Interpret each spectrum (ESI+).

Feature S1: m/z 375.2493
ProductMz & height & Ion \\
147.1129 & 100 & C6H15N2O2+ \\
84.0814 & 94 & C5H10N+ \\
130.0865 & 80 & C6H12NO2+ \\
129.1025 & 47 & C6H13N2O+ \\
375.2491 & 31 & precursor \\
229.1435 & 12 &  \\
357.2389 & 12 & C18H33N2O5+ (H2O lost) \\
244.0818 & 12 &  \\
216.0868 & 11 &  \\
170.0813 & 7 & C8H12NO3+ \\
321.2169 & 6 & C18H29N2O3+ (3 H2O lost) \\
165.1276 & 4 &  \\
86.0971 & 4 &  \\
-> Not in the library, but it fragments like 3-hydroxydecanoyl lysine (CCCCCCCC(O)CC(=O)NC(CCCCN)C(=O)O) offset by +58.0055 = +C2H2O2. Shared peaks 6, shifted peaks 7. Likely C18H34N2O6, observed as [M+H]+. The formula is firmer than the structure. Observed at 3.7 min.

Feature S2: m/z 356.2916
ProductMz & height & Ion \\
268.1909 & 100 & C15H26NO3+ (C4H12N2 lost) \\
356.2906 & 64 & precursor \\
339.2644 & 38 & C19H35N2O3+ (NH3 lost) \\
285.2173 & 17 & C15H29N2O3+ (C4H9N lost) \\
84.0814 & 9 & C5H10N+ \\
229.1432 & 8 &  \\
86.0971 & 8 & C5H12N+ \\
116.0710 & 7 & C5H10NO2+ \\
110.0717 & 6 & C5H8N3+ \\
296.1604 & 6 &  \\
310.2122 & 6 &  \\
111.0445 & 6 & C6H7O2+ \\
225.1237 & 6 &  \\
250.1559 & 5 &  \\
276.1570 & 5 &  \\
197.1287 & 5 & C10H17N2O2+ \\
338.1639 & 5 &  \\
246.1124 & 5 &  \\
252.1720 & 5 &  \\
338.2001 & 4 &  \\
180.1019 & 3 &  \\
154.0865 & 3 &  \\
-> Ion formula probably C19H38N3O3+. (p = 0.88). Observed at 3.5 min.

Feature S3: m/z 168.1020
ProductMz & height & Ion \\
168.1020 & 100 & precursor \\
126.0553 & 51 & C6H8NO2+ (C3H6 lost) \\
82.0658 & 47 & C5H8N+ (C4H6O2 lost) \\
126.0916 & 37 & C7H12NO+ (C2H2O lost) \\
150.0914 & 20 & C9H12NO+ (H2O lost) \\
113.0475 & 17 &  \\
122.0967 & 13 & C8H12N+ (CH2O2 lost) \\
108.0449 & 12 & C6H6NO+ (C3H8O lost) \\
108.0813 & 12 & C7H10N+ (C2H4O2 lost) \\
87.0447 & 9 & C4H7O2+ (C5H7N lost) \\
127.0504 & 5 &  \\
98.0606 & 5 & C5H8NO+ (C4H6O lost) \\
110.0968 & 5 & C7H12N+ (C2H2O2 lost) \\
125.0838 & 5 &  \\
140.0708 & 5 & C7H10NO2+ (C2H4 lost) \\
84.9604 & 5 &  \\
84.0814 & 4 & C5H10N+ (C4H4O2 lost) \\
124.0760 & 4 & C7H10NO+ (C2H4O lost) \\
109.0652 & 3 & C7H9O+ (C2H5NO lost) \\
84.0450 & 3 & C4H6NO+ (C5H8O lost) \\
94.0656 & 3 & C6H8N+ (C3H6O2 lost) \\
81.0706 & 3 & C6H9+ (C3H5NO2 lost) \\
-> Composition C9H14NO2+; not identified further. (p = 0.92). Observed at 3.7 min.

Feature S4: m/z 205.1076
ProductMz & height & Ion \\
123.0807 & 100 & C8H11O+ (CH6O4 lost) \\
151.0755 & 91 & C9H11O2+ (3 H2O lost) \\
95.0861 & 28 & C7H11+ \\
188.0707 & 20 &  \\
81.0705 & 20 & C6H9+ \\
141.0911 & 14 & C8H13O2+ (CH2O2 + H2O lost) \\
169.0860 & 12 & C9H13O3+ (2 H2O lost) \\
187.0970 & 10 & C9H15O4+ (H2O lost) \\
105.0703 & 10 & C8H9+ \\
79.0549 & 9 & C6H7+ \\
133.0650 & 8 & C9H9O+ (H8O4 lost) \\
137.0599 & 5 & C8H9O2+ (CH8O3 lost) \\
144.0810 & 4 &  \\
-> Likely formula C9H16O5 ([M+H]+, ion C9H17O5+). (p = 0.98). Observed at 3.1 min.
Chance of each structure for C9H16O5 [M+H]+: 4-hydroxynonanedioic acid, O=C(O)CCCCC(O)CCC(=O)O (15%); 3-hydroxynonanedioic acid, O=C(O)CCCCCC(O)CC(=O)O (in silico) (8%); 2-hydroxynonanedioic acid, O=C(O)CCCCCCC(O)C(=O)O (7%); something else (70%)

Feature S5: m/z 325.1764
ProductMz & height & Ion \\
150.0551 & 100 & C8H8NO2+ \\
325.1763 & 77 & precursor \\
110.0605 & 17 & C6H8NO+ \\
281.1497 & 10 & C14H21N2O4+ (C2H4O lost) \\
86.0971 & 5 & C5H12N+ \\
84.0814 & 3 &  \\
-> Ion formula probably C16H25N2O5+. This ion alone may not settle the call. (p = 0.76). Observed at 3.6 min.

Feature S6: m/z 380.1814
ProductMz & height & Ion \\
166.0865 & 100 & C9H12NO2+ \\
215.1029 & 94 & C9H15N2O4+ \\
120.0812 & 76 & C8H10N+ \\
187.1080 & 74 & C8H15N2O3+ \\
281.1136 & 63 & C13H17N2O5+ (C5H9NO lost) \\
169.0974 & 60 & C8H13N2O2+ \\
380.1776 & 24 &  \\
235.1078 & 21 & C12H15N2O3+ \\
84.0814 & 20 & C5H10N+ \\
86.0971 & 18 & C5H12N+ \\
246.0761 & 15 & C13H12NO4+ \\
200.0707 & 12 & C12H10NO2+ \\
263.1027 & 12 & C13H15N2O4+ \\
229.0347 & 11 &  \\
143.1181 & 11 & C7H15N2O+ \\
116.0710 & 11 & C5H10NO2+ \\
221.0922 & 11 & C11H13N2O3+ \\
175.0868 & 8 & C10H11N2O+ \\
362.2034 & 8 &  \\
129.1025 & 8 & C6H13N2O+ \\
88.0399 & 7 & C3H6NO2+ \\
173.1288 & 7 & C8H17N2O2+ \\
-> Likely formula C18H25N3O6 ([M+H]+, ion C18H26N3O6+). (p = 0.98). Observed at 3.5 min.
Chance of each structure for C18H25N3O6 [M+H]+: Val-Asp-Phe, CC(C)C(N)C(=O)NC(CC(=O)O)C(=O)NC(Cc1ccccc1)C(=O)O (43%); something else (57%)

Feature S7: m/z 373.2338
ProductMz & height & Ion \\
373.2336 & 100 & precursor \\
84.0814 & 76 & C5H10N+ \\
129.1025 & 52 & C6H13N2O+ \\
130.0865 & 27 & C6H12NO2+ \\
147.1129 & 20 & C6H15N2O2+ \\
337.2126 & 10 & C18H29N2O4+ (2 H2O lost) \\
355.2251 & 8 & C18H31N2O5+ (H2O lost) \\
86.0971 & 6 &  \\
181.1223 & 5 &  \\
163.1118 & 5 &  \\
191.1067 & 5 &  \\
111.0444 & 4 &  \\
227.1277 & 4 & C12H19O4+ \\
132.1021 & 3 &  \\
116.0710 & 3 &  \\
196.1449 & 3 &  \\
153.1275 & 3 &  \\
292.1910 & 3 &  \\
-> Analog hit: Lys-C9:0 | CCCCCCCCC(=O)NC(CCCCN)C(=O)O | [M+H]+ | delta +86.0004 | +C3H2O3. (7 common, 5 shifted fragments) Likely C18H32N2O6, observed as [M+H]+. Treat the relationship as a lead only. Observed at 3.6 min.

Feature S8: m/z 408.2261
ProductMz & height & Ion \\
180.0770 & 100 & C8H10N3O2+ \\
152.0821 & 49 & C7H10N3O+ \\
110.0717 & 28 & C5H8N3+ \\
293.1609 & 27 & C14H21N4O3+ \\
84.0815 & 16 & C5H10N+ \\
116.0710 & 14 & C5H10NO2+ \\
86.0971 & 10 & C5H12N+ \\
129.1025 & 7 & C6H13N2O+ \\
229.1551 & 6 & C11H21N2O3+ \\
120.0811 & 6 & C8H10N+ \\
390.2100 & 4 &  \\
130.0865 & 3 &  \\
-> Likely formula C19H29N5O5 ([M+H]+, ion C19H30N5O5+). (p = 0.99). Observed at 3.5 min.
Chance of each structure for C19H29N5O5 [M+H]+: CC(=O)NC(Cc1cnc[nH]1)C(=O)NC(CC(C)C)C(=O)N1CCCC1C(=O)O (in silico) (13%); CCC(C)C(NC(=O)C(Cc1cnc[nH]1)NC(C)=O)C(=O)N1CCCC1C(=O)O (in silico) (6%); something else (81%)

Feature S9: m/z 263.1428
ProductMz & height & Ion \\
86.0971 & 100 & C5H12N+ \\
116.0710 & 22 & C5H10NO2+ \\
120.0812 & 20 & C8H10N+ \\
150.0586 & 13 & C5H12NO2S+ \\
263.1398 & 11 &  \\
-> Putatively Leu-met (C11H22N2O3S, [M+H]+): O=C(NC(CCSC)C(=O)O)C(N)CC(C)C Ambiguous: H-Ile-Met-OH (CCC(C)C(N)C(=O)NC(CCSC)C(=O)O) fits too. Belongs to Carboxylic acids and derivatives. Observed at 3.5 min.

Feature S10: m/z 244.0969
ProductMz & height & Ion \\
244.0967 & 100 & precursor \\
96.0449 & 49 & C5H6NO+ \\
131.0494 & 42 & C9H7O+ \\
103.0547 & 35 & C8H7+ \\
107.0496 & 20 & C7H7O+ \\
226.1801 & 14 &  \\
184.1334 & 11 &  \\
198.1117 & 10 &  \\
149.0599 & 6 & C9H9O2+ (C5H5NO lost) \\
105.0704 & 6 & C8H9+ \\
198.0915 & 6 & C13H12NO+ (CH2O2 lost) \\
79.0549 & 5 & C6H7+ \\
84.0814 & 4 &  \\
226.1445 & 4 &  \\
86.0970 & 3 &  \\
208.1698 & 3 &  \\
226.1074 & 3 &  \\
226.0861 & 2 & C14H12NO2+ (H2O lost) \\
95.0860 & 2 &  \\
121.0652 & 2 &  \\
198.1483 & 2 &  \\
116.0708 & 1 &  \\
-> Composition C14H14NO3+; not identified further. (p = 0.94). Observed at 3.2 min.
Chance of each structure for C14H14NO3 [M]+: 2-(3-hydroxypyridin-1-ium-1-yl)-3-phenylpropanoate, O=C(O)C(Cc1ccccc1)[n+]1cccc(O)c1 (30%); something else (70%)

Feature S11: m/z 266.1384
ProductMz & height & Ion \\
220.1333 & 100 & C13H18NO2+ (CH2O2 lost) \\
266.1382 & 29 & precursor \\
202.1228 & 17 & C13H16NO+ (CH2O2 + H2O lost) \\
134.0602 & 11 & C8H8NO+ \\
107.0496 & 10 & C7H7O+ \\
248.1280 & 10 & C14H18NO3+ (H2O lost) \\
163.1118 & 7 & C11H15O+ \\
248.0742 & 7 &  \\
152.0707 & 7 & C8H10NO2+ \\
177.1387 & 6 &  \\
86.0970 & 4 &  \\
98.0969 & 3 &  \\
133.0525 & 3 &  \\
222.0589 & 3 &  \\
-> Composition C14H20NO4+; not identified further. Class: Organooxygen compounds. (p = 1.00). Observed at 3.0 min.

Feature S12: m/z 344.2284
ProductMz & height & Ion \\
89.0603 & 100 & C4H9O2+ \\
133.0861 & 73 & C6H13O3+ \\
327.2014 & 44 & C14H31O8+ (NH3 lost) \\
116.0710 & 24 &  \\
177.1123 & 19 & C8H17O4+ \\
86.0971 & 10 &  \\
201.1236 & 9 &  \\
84.0815 & 5 &  \\
283.1753 & 4 &  \\
239.1488 & 3 &  \\
-> Composition C14H34NO8+; not identified further. Class: Organooxygen compounds. (p = 1.00). Observed at 3.1 min.

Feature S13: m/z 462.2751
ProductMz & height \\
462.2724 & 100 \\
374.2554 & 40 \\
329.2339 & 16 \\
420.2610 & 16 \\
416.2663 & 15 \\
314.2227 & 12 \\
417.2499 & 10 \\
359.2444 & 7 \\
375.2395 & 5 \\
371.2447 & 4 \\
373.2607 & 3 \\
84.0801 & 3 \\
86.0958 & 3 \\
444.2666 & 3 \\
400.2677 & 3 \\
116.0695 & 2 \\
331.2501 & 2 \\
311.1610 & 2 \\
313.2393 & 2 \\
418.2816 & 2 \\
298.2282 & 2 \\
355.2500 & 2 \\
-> No confident match or formula. Observed at 3.5 min.

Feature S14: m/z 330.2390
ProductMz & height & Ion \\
171.1493 & 100 & C9H19N2O+ \\
199.1443 & 47 & C10H19N2O2+ \\
231.1705 & 10 & C11H23N2O3+ (C5H9NO lost) \\
86.0971 & 7 & C5H12N+ \\
270.1700 & 6 & C14H24NO4+ (C2H8N2 lost) \\
132.1021 & 4 & C6H14NO2+ \\
-> Likely formula C16H31N3O4 ([M+H]+, ion C16H32N3O4+). (p = 0.99). Observed at 3.5 min.
Chance of each structure for C16H31N3O4 [M+H]+: Val-Val-Ile, CCC(C)C(NC(=O)C(NC(=O)C(N)C(C)C)C(C)C)C(=O)O (25%); Val-Val-Leu, CC(C)CC(NC(=O)C(NC(=O)C(N)C(C)C)C(C)C)C(=O)O (16%); something else (59%)

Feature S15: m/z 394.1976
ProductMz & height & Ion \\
394.1974 & 100 & precursor \\
201.1236 & 67 & C9H17N2O3+ \\
229.1185 & 46 & C10H17N2O4+ \\
120.0812 & 39 & C8H10N+ \\
166.0864 & 24 & C9H12NO2+ \\
277.1188 & 24 & C14H17N2O4+ \\
86.0971 & 19 & C5H12N+ \\
102.0555 & 19 & C4H8NO2+ \\
251.1397 & 17 & C13H19N2O3+ \\
116.0711 & 14 & C5H10NO2+ \\
348.1925 & 11 & C18H26N3O4+ (CH2O2 lost) \\
84.0815 & 11 & C5H10N+ \\
231.1127 & 10 & C13H15N2O2+ \\
350.2081 & 9 & C18H28N3O4+ (CO2 lost) \\
84.0450 & 8 & C4H6NO+ \\
136.0763 & 8 & C8H10NO+ \\
281.1506 & 7 & C14H21N2O4+ \\
281.1141 & 5 & C13H17N2O5+ \\
219.1133 & 5 & C12H15N2O2+ \\
183.1130 & 5 & C9H15N2O2+ \\
205.0975 & 5 & C11H13N2O2+ \\
166.0497 & 4 & C8H8NO3+ \\
-> Glu-Val-Phe, CC(C)C(NC(=O)C(N)CCC(=O)O)C(=O)NC(Cc1ccccc1)C(=O)O or a close isomer (C19H27N3O6, [M+H]+). (p = 0.91). Observed at 3.6 min.

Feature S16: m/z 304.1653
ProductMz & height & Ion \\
188.0708 & 100 & C11H10NO2+ \\
205.0974 & 69 & C11H13N2O2+ (C5H9NO lost) \\
304.1676 & 22 & precursor \\
146.0602 & 11 & C9H8NO+ \\
144.1021 & 8 & C7H14NO2+ \\
145.1057 & 7 &  \\
159.0919 & 6 & C10H11N2+ \\
286.1656 & 6 &  \\
244.1545 & 6 &  \\
100.0762 & 6 & C5H10NO+ \\
287.1391 & 6 & C16H19N2O3+ (NH3 lost) \\
268.1548 & 5 &  \\
127.0869 & 4 & C6H11N2O+ \\
-> Composition C16H22N3O3+; not identified further. Class: Carboxylic acids and derivatives. (p = 1.00). Observed at 3.4 min.

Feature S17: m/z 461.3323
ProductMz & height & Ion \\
231.1706 & 100 & C11H23N2O3+ \\
86.0971 & 32 & C5H12N+ \\
84.0815 & 23 & C5H10N+ \\
132.1023 & 14 & C6H14NO2+ \\
116.0710 & 12 & C5H10NO2+ \\
103.0396 & 12 & C4H7O3+ \\
278.1500 & 11 &  \\
443.2243 & 10 &  \\
185.1647 & 6 & C10H21N2O+ \\
296.1648 & 5 &  \\
120.0811 & 5 & C8H10N+ \\
130.0865 & 5 & C6H12NO2+ \\
110.0718 & 5 & C5H8N3+ \\
104.0429 & 3 &  \\
128.0707 & 3 &  \\
364.1847 & 3 &  \\
84.0450 & 3 &  \\
-> Composition C22H45N4O6+; not identified further. Class: Carboxylic acids and derivatives. (p = 1.00). Observed at 3.7 min.

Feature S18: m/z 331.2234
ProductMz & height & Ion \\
84.0814 & 100 & C5H10N+ \\
331.2231 & 93 & precursor \\
129.1025 & 55 & C6H13N2O+ \\
130.0865 & 29 & C6H12NO2+ \\
147.1129 & 22 & C6H15N2O2+ \\
295.2016 & 20 & C16H27N2O3+ (2 H2O lost) \\
268.1907 & 7 & C15H26NO3+ (CH5NO2 lost) \\
172.0970 & 7 &  \\
267.2067 & 5 &  \\
139.1119 & 5 &  \\
121.1014 & 4 &  \\
250.1802 & 4 &  \\
184.1334 & 4 & C10H18NO2+ \\
112.0760 & 3 & C6H10NO+ \\
-> Level 3: related to the [M+H]+ ion of Lys-C9:0, CCCCCCCCC(=O)NC(CCCCN)C(=O)O, with +CO2 (+43.9898 Da). 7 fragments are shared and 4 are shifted. Likely C16H30N2O5, observed as [M+H]+. Likely change: a carboxyl group added. The link is tentative. Observed at 3.8 min.

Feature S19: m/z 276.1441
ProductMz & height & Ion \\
106.0504 & 100 & C3H8NO3+ \\
258.1338 & 65 & C12H20NO5+ (H2O lost) \\
212.1283 & 62 & C11H18NO3+ (CH2O2 + H2O lost) \\
216.1596 & 51 &  \\
198.1490 & 49 & C11H20NO2+ (CH2O4 lost) \\
194.1177 & 49 & C11H16NO2+ (CH6O4 lost) \\
88.0399 & 37 & C3H6NO2+ \\
258.1700 & 35 &  \\
125.0964 & 34 & C8H13O+ \\
97.1017 & 27 & C7H13+ \\
189.1124 & 25 & C9H17O4+ (C3H5NO2 lost) \\
240.1234 & 21 & C12H18NO4+ (2 H2O lost) \\
230.1396 & 20 & C11H20NO4+ (CH2O2 lost) \\
87.0447 & 20 & C4H7O2+ \\
230.0840 & 19 &  \\
144.0809 & 18 & C10H10N+ \\
86.0607 & 18 & C4H8NO+ \\
222.1488 & 16 &  \\
138.0551 & 16 & C7H8NO2+ \\
240.1599 & 16 &  \\
86.0970 & 14 & C5H12N+ \\
84.0814 & 14 & C5H10N+ \\
-> Likely formula C12H21NO6 ([M+H]+, ion C12H22NO6+). (p = 0.99). Observed at 3.3 min.
Chance of each structure for C12H21NO6 [M+H]+: O=C(O)CCCCCCCC(=O)NC(CO)C(=O)O (in silico) (20%); NC(COC(=O)CCCCCCCC(=O)O)C(=O)O (in silico) (4%); something else (76%)

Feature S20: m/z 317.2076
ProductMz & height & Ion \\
84.0814 & 100 & C5H10N+ \\
317.2077 & 98 & precursor \\
129.1025 & 54 & C6H13N2O+ \\
130.0865 & 36 & C6H12NO2+ \\
281.1860 & 23 &  \\
147.1129 & 23 & C6H15N2O2+ \\
158.0813 & 9 &  \\
254.1753 & 8 & C14H24NO3+ (CH5NO2 lost) \\
125.0963 & 7 &  \\
158.1176 & 7 &  \\
97.1017 & 6 &  \\
253.1910 & 5 &  \\
86.0971 & 4 &  \\
236.1645 & 4 &  \\
112.0761 & 4 & C6H10NO+ \\
271.1654 & 3 &  \\
170.1177 & 3 &  \\
-> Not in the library, but it fragments like Lys-C8:0 (CCCCCCCC(=O)NC(CCCCN)C(=O)O) offset by +43.9898 = +CO2. (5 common, 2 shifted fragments) Formula C15H28N2O5, [M+H]+. The formula is firmer than the structure. Observed at 3.2 min.

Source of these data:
Source: Mus musculus
Instrument: Q Exactive
Preparation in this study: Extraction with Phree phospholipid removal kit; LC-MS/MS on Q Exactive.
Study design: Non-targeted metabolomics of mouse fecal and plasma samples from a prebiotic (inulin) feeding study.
Treatment: inulin prebiotic
Material: feces
Extract: Phree phospholipid removal kit
Data set: Plasma and Fecal Samples
